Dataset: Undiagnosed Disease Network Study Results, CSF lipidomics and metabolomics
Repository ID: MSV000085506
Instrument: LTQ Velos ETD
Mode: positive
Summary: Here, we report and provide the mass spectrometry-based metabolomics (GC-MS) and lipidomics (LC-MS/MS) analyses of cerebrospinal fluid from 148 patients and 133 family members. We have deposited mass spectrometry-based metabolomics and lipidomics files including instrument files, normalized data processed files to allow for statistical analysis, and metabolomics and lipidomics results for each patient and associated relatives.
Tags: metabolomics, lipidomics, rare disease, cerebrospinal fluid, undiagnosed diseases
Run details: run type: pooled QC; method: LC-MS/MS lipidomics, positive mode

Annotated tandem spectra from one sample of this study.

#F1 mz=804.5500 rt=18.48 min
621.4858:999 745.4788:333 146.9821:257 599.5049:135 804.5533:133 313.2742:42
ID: Likely formula C44H80NO8P ([M+Na]+, ion C44H80NNaO8P+). Likely class: Glycerophospholipids. (p = 0.95).
Peak assignments: 146.9821 C2H5NaO4P+; 313.2742 C19H37O3+; 599.5049 C39H67O4+; 745.4788 C41H71NaO8P+ loss of C3H9N; 804.5533 precursor

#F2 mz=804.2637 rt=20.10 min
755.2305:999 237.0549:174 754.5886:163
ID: Unassigned.

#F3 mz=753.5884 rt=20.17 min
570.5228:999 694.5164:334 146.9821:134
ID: Lipid SM 36:1;O2 (C41H83N2O6P, [M+Na]+); chains and positions are not fixed. (p = 0.98).
Peak assignments: 146.9821 C2H5NaO4P+; 570.5228 C36H69NNaO2+; 694.5164 C38H74NNaO6P+ loss of C3H9N

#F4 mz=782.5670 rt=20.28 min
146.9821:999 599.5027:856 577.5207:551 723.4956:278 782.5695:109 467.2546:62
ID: Lipid PC 34:1 (C42H82NO8P, [M+Na]+); chains and positions are not fixed. (p = 0.97).
Peak assignments: 146.9821 C2H5NaO4P+; 467.2546 C23H41NaO6P+; 577.5207 C37H69O4+; 723.4956 C39H73NaO8P+ loss of C3H9N; 782.5695 precursor

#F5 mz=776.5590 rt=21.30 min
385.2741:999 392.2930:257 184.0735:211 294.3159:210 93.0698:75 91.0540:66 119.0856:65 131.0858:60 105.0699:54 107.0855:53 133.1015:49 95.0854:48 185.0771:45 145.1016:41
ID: Composition C45H79NO7P+; not identified further. Likely class: Glycerophospholipids. (p = 1.00).
Peak assignments: 91.0540 C7H7+; 93.0698 C7H9+; 95.0854 C7H11+; 105.0699 C8H9+; 107.0855 C8H11+; 119.0856 C9H11+; 131.0858 C10H11+; 133.1015 C10H13+; 145.1016 C11H13+; 184.0735 C5H15NO4P+; 294.3159 C20H40N+; 385.2741 C25H37O3+; 392.2930 C20H43NO4P+

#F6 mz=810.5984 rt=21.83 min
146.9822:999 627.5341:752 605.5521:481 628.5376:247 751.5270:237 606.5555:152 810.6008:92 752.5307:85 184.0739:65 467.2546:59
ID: Composition C44H86NNaO8P+; not identified further. Likely class: Glycerophospholipids. (p = 0.94).
Peak assignments: 146.9822 C2H5NaO4P+; 467.2546 C23H41NaO6P+; 605.5521 C39H73O4+; 751.5270 C41H77NaO8P+ loss of C3H9N; 810.6008 precursor

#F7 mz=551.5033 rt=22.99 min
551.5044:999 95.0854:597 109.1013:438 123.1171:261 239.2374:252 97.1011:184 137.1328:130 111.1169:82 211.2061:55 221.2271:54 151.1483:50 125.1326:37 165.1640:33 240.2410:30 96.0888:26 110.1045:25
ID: Composition C35H67O4+; not identified further. Likely class: Glycerolipids. (p = 1.00).
Peak assignments: 95.0854 C7H11+; 97.1011 C7H13+; 109.1013 C8H13+; 111.1169 C8H15+; 123.1171 C9H15+; 125.1326 C9H17+; 137.1328 C10H17+; 151.1483 C11H19+; 165.1640 C12H21+; 211.2061 C14H27O+; 221.2271 C16H29+; 239.2374 C16H31O+; 551.5044 precursor

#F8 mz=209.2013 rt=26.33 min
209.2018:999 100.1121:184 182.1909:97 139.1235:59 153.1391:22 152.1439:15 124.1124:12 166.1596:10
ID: Likely formula C13H24N2 ([M+H]+, ion C13H25N2+). (p = 0.82).
Peak assignments: 100.1121 C6H14N+; 124.1124 C8H14N+ loss of C5H11N; 139.1235 C8H15N2+ loss of C5H10; 152.1439 C10H18N+ loss of C3H7N; 153.1391 C9H17N2+ loss of C4H8; 166.1596 C11H20N+ loss of C2H5N; 182.1909 C12H24N+ loss of HCN; 209.2018 precursor
